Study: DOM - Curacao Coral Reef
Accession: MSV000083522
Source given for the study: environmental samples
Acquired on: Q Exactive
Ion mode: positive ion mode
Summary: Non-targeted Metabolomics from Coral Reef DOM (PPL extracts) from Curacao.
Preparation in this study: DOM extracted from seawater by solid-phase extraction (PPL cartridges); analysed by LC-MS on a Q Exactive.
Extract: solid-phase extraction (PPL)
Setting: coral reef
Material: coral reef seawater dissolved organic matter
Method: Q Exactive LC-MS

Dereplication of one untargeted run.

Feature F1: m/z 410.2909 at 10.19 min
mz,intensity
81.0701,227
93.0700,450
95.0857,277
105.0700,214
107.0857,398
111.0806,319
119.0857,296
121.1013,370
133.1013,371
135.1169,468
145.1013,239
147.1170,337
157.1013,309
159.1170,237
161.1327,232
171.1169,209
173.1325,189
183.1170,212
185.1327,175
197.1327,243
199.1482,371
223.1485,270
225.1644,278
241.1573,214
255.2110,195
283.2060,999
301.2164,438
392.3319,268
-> Ion C23H40NO5+, likely [M+NH4]+ of C23H36O5; structure open. Confidence 0.96.
Peak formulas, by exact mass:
81.0701 = C6H9+
93.0700 = C7H9+
95.0857 = C7H11+
105.0700 = C8H9+
107.0857 = C8H11+
111.0806 = C7H11O+
119.0857 = C9H11+
121.1013 = C9H13+
133.1013 = C10H13+
135.1169 = C10H15+
145.1013 = C11H13+
147.1170 = C11H15+
157.1013 = C12H13+
159.1170 = C12H15+
161.1327 = C12H17+
171.1169 = C13H15+
173.1325 = C13H17+
183.1170 = C14H15+
185.1327 = C14H17+
197.1327 = C15H17+
199.1482 = C15H19+
223.1485 = C17H19+
225.1644 = C17H21+
283.2060 = C20H27O+
301.2164 = C20H29O2+

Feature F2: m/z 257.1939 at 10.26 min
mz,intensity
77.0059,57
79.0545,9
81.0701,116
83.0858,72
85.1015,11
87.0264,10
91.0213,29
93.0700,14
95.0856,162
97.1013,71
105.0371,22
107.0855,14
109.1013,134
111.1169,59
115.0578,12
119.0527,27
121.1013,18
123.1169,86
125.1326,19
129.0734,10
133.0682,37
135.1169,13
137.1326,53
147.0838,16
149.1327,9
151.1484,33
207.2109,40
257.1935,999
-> The ion is C15H29OS+. Confidence 0.95.
Peak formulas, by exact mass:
77.0059 = C2H5OS+
79.0545 = C6H7+
81.0701 = C6H9+
83.0858 = C6H11+
85.1015 = C6H13+
87.0264 = C4H7S+
91.0213 = C3H7OS+
93.0700 = C7H9+
95.0856 = C7H11+
97.1013 = C7H13+
105.0371 = C4H9OS+
107.0855 = C8H11+
109.1013 = C8H13+
111.1169 = C8H15+
115.0578 = C6H11S+
119.0527 = C5H11OS+
121.1013 = C9H13+
123.1169 = C9H15+
125.1326 = C9H17+
129.0734 = C7H13S+
133.0682 = C6H13OS+
135.1169 = C10H15+
137.1326 = C10H17+
147.0838 = C7H15OS+
149.1327 = C11H17+
151.1484 = C11H19+
207.2109 = C15H27+ loss of H2OS
257.1935 = C15H29OS+ (precursor)

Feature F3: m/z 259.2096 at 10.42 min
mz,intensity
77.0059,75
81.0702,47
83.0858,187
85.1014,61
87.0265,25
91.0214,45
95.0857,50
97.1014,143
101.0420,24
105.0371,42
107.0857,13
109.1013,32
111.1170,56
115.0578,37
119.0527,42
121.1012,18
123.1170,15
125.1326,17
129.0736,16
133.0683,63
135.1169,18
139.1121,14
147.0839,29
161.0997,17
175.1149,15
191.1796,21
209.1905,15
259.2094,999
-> Ion C15H31OS+, likely [M+H]+ of C15H30OS; structure open. Confidence 0.91.
Peak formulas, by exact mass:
77.0059 = C2H5OS+
81.0702 = C6H9+
83.0858 = C6H11+
85.1014 = C6H13+
87.0265 = C4H7S+
91.0214 = C3H7OS+
95.0857 = C7H11+
97.1014 = C7H13+
101.0420 = C5H9S+
105.0371 = C4H9OS+
107.0857 = C8H11+
109.1013 = C8H13+
111.1170 = C8H15+
115.0578 = C6H11S+
119.0527 = C5H11OS+
121.1012 = C9H13+
123.1170 = C9H15+
125.1326 = C9H17+
129.0736 = C7H13S+
133.0683 = C6H13OS+
135.1169 = C10H15+
139.1121 = C9H15O+
147.0839 = C7H15OS+
161.0997 = C8H17OS+ loss of C7H14
175.1149 = C9H19OS+ loss of C6H12
191.1796 = C14H23+ loss of CH8OS
209.1905 = C14H25O+ loss of CH6S
259.2094 = C15H31OS+ (precursor)

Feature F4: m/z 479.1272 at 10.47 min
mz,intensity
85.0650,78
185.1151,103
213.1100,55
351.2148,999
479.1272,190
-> Unassigned.

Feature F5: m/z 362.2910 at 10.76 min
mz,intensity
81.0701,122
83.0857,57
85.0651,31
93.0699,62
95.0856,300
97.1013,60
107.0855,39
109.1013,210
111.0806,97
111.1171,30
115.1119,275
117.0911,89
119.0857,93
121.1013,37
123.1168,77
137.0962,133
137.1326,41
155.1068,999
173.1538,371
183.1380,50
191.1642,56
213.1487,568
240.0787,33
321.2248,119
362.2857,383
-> Ion C19H40NO5+, likely [M+NH4]+ of C19H36O5; structure open. Confidence 0.97.
Peak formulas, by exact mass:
81.0701 = C6H9+
83.0857 = C6H11+
93.0699 = C7H9+
95.0856 = C7H11+
97.1013 = C7H13+
109.1013 = C8H13+
111.0806 = C7H11O+
115.1119 = C7H15O+
117.0911 = C6H13O2+
119.0857 = C9H11+
123.1168 = C9H15+
137.0962 = C9H13O+
137.1326 = C10H17+
155.1068 = C9H15O2+
173.1538 = C10H21O2+
183.1380 = C11H19O2+
191.1642 = C10H23O3+

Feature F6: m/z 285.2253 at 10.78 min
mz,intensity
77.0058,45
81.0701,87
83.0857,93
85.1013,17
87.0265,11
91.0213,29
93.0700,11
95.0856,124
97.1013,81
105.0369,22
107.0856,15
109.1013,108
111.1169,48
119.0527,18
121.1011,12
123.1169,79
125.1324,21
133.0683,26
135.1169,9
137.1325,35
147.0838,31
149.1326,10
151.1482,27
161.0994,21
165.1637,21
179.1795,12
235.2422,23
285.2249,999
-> Ion C17H33OS+, likely [M+H]+ of C17H32OS; structure open. Confidence 0.91.
Peak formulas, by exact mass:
77.0058 = C2H5OS+
81.0701 = C6H9+
83.0857 = C6H11+
85.1013 = C6H13+
87.0265 = C4H7S+
91.0213 = C3H7OS+
93.0700 = C7H9+
95.0856 = C7H11+
97.1013 = C7H13+
105.0369 = C4H9OS+
107.0856 = C8H11+
109.1013 = C8H13+
111.1169 = C8H15+
119.0527 = C5H11OS+
121.1011 = C9H13+
123.1169 = C9H15+
125.1324 = C9H17+
133.0683 = C6H13OS+
135.1169 = C10H15+
137.1325 = C10H17+
147.0838 = C7H15OS+
149.1326 = C11H17+
151.1482 = C11H19+
161.0994 = C8H17OS+
165.1637 = C12H21+
179.1795 = C13H23+
235.2422 = C17H31+ loss of H2OS
285.2249 = C17H33OS+ (precursor)

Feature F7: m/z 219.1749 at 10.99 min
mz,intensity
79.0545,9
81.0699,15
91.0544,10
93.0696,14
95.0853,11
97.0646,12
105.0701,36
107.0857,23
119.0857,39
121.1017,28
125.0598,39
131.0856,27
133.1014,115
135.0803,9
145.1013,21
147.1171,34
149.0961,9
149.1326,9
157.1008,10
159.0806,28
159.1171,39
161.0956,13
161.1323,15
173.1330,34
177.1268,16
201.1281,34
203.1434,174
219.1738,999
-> The ion is C15H23O+. Likely class: Benzene and substituted derivatives. Confidence 1.00.
Peak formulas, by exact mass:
79.0545 = C6H7+
81.0699 = C6H9+
91.0544 = C7H7+
93.0696 = C7H9+
95.0853 = C7H11+
97.0646 = C6H9O+
105.0701 = C8H9+
107.0857 = C8H11+
119.0857 = C9H11+
121.1017 = C9H13+ loss of C6H10O
131.0856 = C10H11+ loss of C5H12O
133.1014 = C10H13+ loss of C5H10O
135.0803 = C9H11O+ loss of C6H12
145.1013 = C11H13+ loss of C4H10O
147.1171 = C11H15+ loss of C4H8O
149.0961 = C10H13O+ loss of C5H10
149.1326 = C11H17+ loss of C4H6O
157.1008 = C12H13+ loss of C3H10O
159.1171 = C12H15+ loss of C3H8O
161.0956 = C11H13O+ loss of C4H10
161.1323 = C12H17+ loss of C3H6O
173.1330 = C13H17+ loss of C2H6O
177.1268 = C12H17O+ loss of C3H6
203.1434 = C14H19O+ loss of CH4
219.1738 = C15H23O+ (precursor)

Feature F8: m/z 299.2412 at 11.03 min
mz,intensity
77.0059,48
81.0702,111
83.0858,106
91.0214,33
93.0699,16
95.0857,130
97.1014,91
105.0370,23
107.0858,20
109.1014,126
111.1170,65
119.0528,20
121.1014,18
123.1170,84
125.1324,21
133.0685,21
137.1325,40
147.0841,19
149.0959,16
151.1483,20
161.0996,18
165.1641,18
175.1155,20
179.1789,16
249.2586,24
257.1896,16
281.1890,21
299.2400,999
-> Ion C18H35OS+, likely [M+H]+ of C18H34OS; structure open. Confidence 0.90.
Peak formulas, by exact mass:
77.0059 = C2H5OS+
81.0702 = C6H9+
83.0858 = C6H11+
91.0214 = C3H7OS+
93.0699 = C7H9+
95.0857 = C7H11+
97.1014 = C7H13+
105.0370 = C4H9OS+
107.0858 = C8H11+
109.1014 = C8H13+
111.1170 = C8H15+
119.0528 = C5H11OS+
121.1014 = C9H13+
123.1170 = C9H15+
125.1324 = C9H17+
133.0685 = C6H13OS+
137.1325 = C10H17+
147.0841 = C7H15OS+
151.1483 = C11H19+
161.0996 = C8H17OS+
165.1641 = C12H21+
175.1155 = C9H19OS+
179.1789 = C13H23+
249.2586 = C18H33+ loss of H2OS
299.2400 = C18H35OS+ (precursor)

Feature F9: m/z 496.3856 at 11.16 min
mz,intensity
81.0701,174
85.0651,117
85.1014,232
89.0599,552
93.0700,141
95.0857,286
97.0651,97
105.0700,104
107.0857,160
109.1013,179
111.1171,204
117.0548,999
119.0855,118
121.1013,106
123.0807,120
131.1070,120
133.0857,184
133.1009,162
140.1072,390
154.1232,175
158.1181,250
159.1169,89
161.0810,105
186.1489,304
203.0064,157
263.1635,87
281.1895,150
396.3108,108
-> The ion is C25H54NO8+. Confidence 0.99.
Peak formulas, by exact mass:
81.0701 = C6H9+
85.0651 = C5H9O+
85.1014 = C6H13+
89.0599 = C4H9O2+
93.0700 = C7H9+
95.0857 = C7H11+
97.0651 = C6H9O+
105.0700 = C8H9+
107.0857 = C8H11+
109.1013 = C8H13+
111.1171 = C8H15+
117.0548 = C5H9O3+
119.0855 = C9H11+
121.1013 = C9H13+
123.0807 = C8H11O+
131.1070 = C7H15O2+
133.0857 = C6H13O3+
133.1009 = C10H13+
154.1232 = C9H16NO+
158.1181 = C8H16NO2+
159.1169 = C12H15+
161.0810 = C7H13O4+
186.1489 = C10H20NO2+
263.1635 = C16H23O3+
396.3108 = C23H42NO4+

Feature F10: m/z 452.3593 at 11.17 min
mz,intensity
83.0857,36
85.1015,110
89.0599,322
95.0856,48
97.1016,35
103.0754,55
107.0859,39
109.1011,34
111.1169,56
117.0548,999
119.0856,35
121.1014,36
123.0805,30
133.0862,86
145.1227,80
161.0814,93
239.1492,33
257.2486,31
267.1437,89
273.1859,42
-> Ion C23H50NO7+, likely [M+NH4]+ of C23H46O7; structure open. Confidence 0.97.
Peak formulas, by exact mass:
85.1015 = C6H13+
89.0599 = C4H9O2+
95.0856 = C7H11+
103.0754 = C5H11O2+
111.1169 = C8H15+
117.0548 = C5H9O3+
133.0862 = C6H13O3+
145.1227 = C8H17O2+
161.0814 = C7H13O4+
267.1437 = C11H23O7+

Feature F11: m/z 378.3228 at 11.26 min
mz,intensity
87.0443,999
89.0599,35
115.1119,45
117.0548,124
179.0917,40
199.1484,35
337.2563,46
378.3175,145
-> Ion C20H44NO5+, likely [M+NH4]+ of C20H40O5; structure open. Confidence 0.92.
Peak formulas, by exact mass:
87.0443 = C4H7O2+
115.1119 = C7H15O+
117.0548 = C5H9O3+
378.3175 = C20H44NO5+ (precursor)
Candidates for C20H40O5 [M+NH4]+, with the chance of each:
2-[2-(2-dodecoxyethoxy)ethoxy]ethyl acetate, CCCCCCCCCCCCOCCOCCOCCOC(C)=O (0.07)
methyl 3-[2-(2-dodecoxyethoxy)ethoxy]propanoate, CCCCCCCCCCCCOCCOCCOCCC(=O)OC (0.04)
not listed (0.89)

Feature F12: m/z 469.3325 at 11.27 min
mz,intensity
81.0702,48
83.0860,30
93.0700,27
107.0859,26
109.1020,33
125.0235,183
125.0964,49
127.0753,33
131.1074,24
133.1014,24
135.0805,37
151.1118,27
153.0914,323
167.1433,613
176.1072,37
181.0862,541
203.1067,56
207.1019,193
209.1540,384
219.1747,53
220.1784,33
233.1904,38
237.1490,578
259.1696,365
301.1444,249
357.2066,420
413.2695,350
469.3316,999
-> The ion is C30H45O4+. Confidence 0.98.
Peak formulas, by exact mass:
81.0702 = C6H9+
83.0860 = C6H11+
93.0700 = C7H9+
107.0859 = C8H11+
109.1020 = C8H13+
125.0235 = C6H5O3+
125.0964 = C8H13O+
127.0753 = C7H11O2+
135.0805 = C9H11O+
151.1118 = C10H15O+
153.0914 = C9H13O2+
167.1433 = C11H19O+
181.0862 = C10H13O3+
203.1067 = C13H15O2+
207.1019 = C12H15O3+
209.1540 = C13H21O2+
219.1747 = C15H23O+
233.1904 = C16H25O+
237.1490 = C14H21O3+
259.1696 = C17H23O2+
301.1444 = C18H21O4+
357.2066 = C22H29O4+
413.2695 = C26H37O4+ loss of C4H8
469.3316 = C30H45O4+ (precursor)

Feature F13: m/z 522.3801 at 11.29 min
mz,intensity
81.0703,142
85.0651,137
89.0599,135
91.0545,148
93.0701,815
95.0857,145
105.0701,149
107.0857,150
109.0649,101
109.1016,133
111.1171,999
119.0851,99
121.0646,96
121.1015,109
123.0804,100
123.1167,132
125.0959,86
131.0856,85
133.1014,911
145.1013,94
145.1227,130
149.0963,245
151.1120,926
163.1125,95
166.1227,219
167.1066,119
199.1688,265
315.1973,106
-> The ion is C30H52NO6+. Confidence 0.98.
Peak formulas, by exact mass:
81.0703 = C6H9+
85.0651 = C5H9O+
91.0545 = C7H7+
93.0701 = C7H9+
95.0857 = C7H11+
105.0701 = C8H9+
107.0857 = C8H11+
109.0649 = C7H9O+
109.1016 = C8H13+
111.1171 = C8H15+
119.0851 = C9H11+
121.0646 = C8H9O+
121.1015 = C9H13+
123.0804 = C8H11O+
123.1167 = C9H15+
125.0959 = C8H13O+
131.0856 = C10H11+
133.1014 = C10H13+
145.1013 = C11H13+
145.1227 = C8H17O2+
149.0963 = C10H13O+
151.1120 = C10H15O+
163.1125 = C11H15O+
166.1227 = C10H16NO+
167.1066 = C10H15O2+
199.1688 = C12H23O2+

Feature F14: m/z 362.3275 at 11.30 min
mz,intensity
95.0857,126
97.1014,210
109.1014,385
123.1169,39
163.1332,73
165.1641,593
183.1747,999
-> Ion C20H44NO4+, likely [M+NH4]+ of C20H40O4; structure open. Confidence 0.98.
Peak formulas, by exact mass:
95.0857 = C7H11+
97.1014 = C7H13+
109.1014 = C8H13+
163.1332 = C8H19O3+
165.1641 = C12H21+
183.1747 = C12H23O+

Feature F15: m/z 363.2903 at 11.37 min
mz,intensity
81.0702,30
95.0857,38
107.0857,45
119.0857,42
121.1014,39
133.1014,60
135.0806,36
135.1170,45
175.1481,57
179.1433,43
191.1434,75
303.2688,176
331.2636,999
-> The ion is C23H39O3+. Confidence 1.00.
Peak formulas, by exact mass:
107.0857 = C8H11+
119.0857 = C9H11+
133.1014 = C10H13+
135.1170 = C10H15+
175.1481 = C13H19+
179.1433 = C12H19O+
191.1434 = C13H19O+
303.2688 = C21H35O+ loss of C2H4O2
331.2636 = C22H35O2+ loss of CH4O

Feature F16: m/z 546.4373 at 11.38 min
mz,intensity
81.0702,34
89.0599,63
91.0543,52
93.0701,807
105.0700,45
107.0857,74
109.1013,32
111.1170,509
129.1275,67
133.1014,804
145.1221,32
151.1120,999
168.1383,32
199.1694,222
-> Tentative composition C30H60NO7+. Confidence 0.64.
Peak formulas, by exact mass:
91.0543 = C7H7+
93.0701 = C7H9+
105.0700 = C8H9+
107.0857 = C8H11+
111.1170 = C8H15+
129.1275 = C8H17O+
133.1014 = C10H13+
151.1120 = C10H15O+
199.1694 = C12H23O2+

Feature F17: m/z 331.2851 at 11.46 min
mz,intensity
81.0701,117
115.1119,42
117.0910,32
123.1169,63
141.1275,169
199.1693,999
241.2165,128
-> Ion C19H39O4+, likely [M+H]+ of C19H38O4; structure open. Likely class: Fatty Acyls. Confidence 0.99.
Peak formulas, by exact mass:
81.0701 = C6H9+
115.1119 = C7H15O+
123.1169 = C9H15+
141.1275 = C9H17O+
199.1693 = C12H23O2+
241.2165 = C15H29O2+ loss of C4H10O2

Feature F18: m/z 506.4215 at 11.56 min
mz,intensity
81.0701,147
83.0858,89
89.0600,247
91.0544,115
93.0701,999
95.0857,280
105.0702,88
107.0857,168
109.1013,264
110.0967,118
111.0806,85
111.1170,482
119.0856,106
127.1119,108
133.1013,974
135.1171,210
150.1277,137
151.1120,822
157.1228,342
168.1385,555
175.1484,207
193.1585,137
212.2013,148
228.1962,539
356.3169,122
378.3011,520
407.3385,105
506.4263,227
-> The ion is C31H56NO4+. Confidence 0.96.
Peak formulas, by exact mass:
81.0701 = C6H9+
83.0858 = C6H11+
91.0544 = C7H7+
93.0701 = C7H9+
95.0857 = C7H11+
105.0702 = C8H9+
107.0857 = C8H11+
109.1013 = C8H13+
110.0967 = C7H12N+
111.0806 = C7H11O+
111.1170 = C8H15+
119.0856 = C9H11+
127.1119 = C8H15O+
133.1013 = C10H13+
135.1171 = C10H15+
150.1277 = C10H16N+
151.1120 = C10H15O+
157.1228 = C9H17O2+
168.1385 = C10H18NO+
175.1484 = C13H19+
193.1585 = C13H21O+
212.2013 = C13H26NO+
228.1962 = C13H26NO2+
356.3169 = C21H42NO3+
378.3011 = C23H40NO3+
506.4263 = C31H56NO4+ (precursor)

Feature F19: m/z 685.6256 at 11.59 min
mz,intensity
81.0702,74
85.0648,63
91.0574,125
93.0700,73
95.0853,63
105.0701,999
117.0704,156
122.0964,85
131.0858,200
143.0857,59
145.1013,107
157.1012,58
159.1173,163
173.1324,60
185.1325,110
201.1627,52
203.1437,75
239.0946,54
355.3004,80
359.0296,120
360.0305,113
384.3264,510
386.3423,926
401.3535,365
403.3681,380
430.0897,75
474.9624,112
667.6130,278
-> Ion C44H81N2O3+, likely [M+H]+ of C44H80N2O3; structure open. Likely class: Fatty Acyls. Confidence 0.79.
Peak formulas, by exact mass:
81.0702 = C6H9+
85.0648 = C5H9O+
93.0700 = C7H9+
95.0853 = C7H11+
105.0701 = C8H9+
117.0704 = C9H9+
122.0964 = C8H12N+
131.0858 = C10H11+
143.0857 = C11H11+
145.1013 = C11H13+
157.1012 = C12H13+
159.1173 = C12H15+
173.1324 = C13H17+
185.1325 = C14H17+
203.1437 = C14H19O+
355.3004 = C25H39O+
384.3264 = C26H42NO+
386.3423 = C26H44NO+
401.3535 = C26H45N2O+
403.3681 = C26H47N2O+
667.6130 = C44H79N2O2+ loss of H2O
Candidates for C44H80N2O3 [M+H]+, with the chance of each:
CCCCCCCCCCCCCCCCCC(=O)NCc1cccc(CNC(=O)CCCCCCCCCCC(O)CCCCCC)c1 (0.30)
not listed (0.70)

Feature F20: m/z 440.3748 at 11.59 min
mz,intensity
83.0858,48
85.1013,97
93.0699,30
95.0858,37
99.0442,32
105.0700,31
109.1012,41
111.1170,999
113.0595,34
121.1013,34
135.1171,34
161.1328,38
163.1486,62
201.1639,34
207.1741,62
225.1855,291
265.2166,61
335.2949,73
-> Tentative composition C26H50NO4+. Confidence 0.84.
Peak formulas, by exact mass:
83.0858 = C6H11+
85.1013 = C6H13+
109.1012 = C8H13+
111.1170 = C8H15+
163.1486 = C12H19+
207.1741 = C14H23O+
225.1855 = C14H25O2+
265.2166 = C17H29O2+
335.2949 = C22H39O2+
